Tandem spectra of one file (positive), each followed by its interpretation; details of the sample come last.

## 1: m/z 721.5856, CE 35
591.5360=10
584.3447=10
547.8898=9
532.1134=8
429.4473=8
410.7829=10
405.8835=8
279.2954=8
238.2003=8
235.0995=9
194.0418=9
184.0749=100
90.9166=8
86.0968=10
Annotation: Not annotated. Retention time: 308 s.

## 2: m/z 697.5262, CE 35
697.5249=91 C37H75N2NaO6P+ (precursor)
665.2155=7
638.4531=100 C34H66NNaO6P+ (loss of C3H9N)
517.6255=7
517.1854=6
514.4603=85
444.5197=6
283.7375=5
250.2088=7
161.0500=5
146.9817=21 C2H5NaO4P+
119.9614=5
114.0237=6
86.0964=20 C5H12N+
Annotation: Lipid SM 32:1;O2 (C37H75N2O6P, [M+Na]+); chains and positions are not fixed. (p = 0.93). Retention time: 314 s.

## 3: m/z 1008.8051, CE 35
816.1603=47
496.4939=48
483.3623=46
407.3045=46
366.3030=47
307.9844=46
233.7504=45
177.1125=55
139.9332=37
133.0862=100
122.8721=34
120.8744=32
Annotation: No annotation. Retention time: 314 s.

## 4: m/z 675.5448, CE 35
184.0737=100 C5H15NO4P+
125.0000=7 C2H6O4P+
86.0965=10 C5H12N+
Annotation: C37H76N2O6P+; most likely C37H75N2O6P as [M+H]+. No structure assigned. (p = 0.96). Retention time: 312 s.

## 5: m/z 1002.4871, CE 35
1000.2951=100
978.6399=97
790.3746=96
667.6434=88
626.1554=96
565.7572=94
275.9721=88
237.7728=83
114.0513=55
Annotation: Unassigned. Retention time: 312 s.

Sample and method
Species: Homo sapiens
MS platform: Obitrap ID-X Tribrid
Study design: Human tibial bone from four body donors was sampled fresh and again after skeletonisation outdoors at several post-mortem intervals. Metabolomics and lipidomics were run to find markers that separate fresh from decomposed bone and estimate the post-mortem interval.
Run details: method: reversed-phase C18, positive ESI, lipidomics; clinical group: deceased body donor; time: 2-10 days (fresh, pre-placement); decomposition stage: Fresh; material: tibial bone
Study: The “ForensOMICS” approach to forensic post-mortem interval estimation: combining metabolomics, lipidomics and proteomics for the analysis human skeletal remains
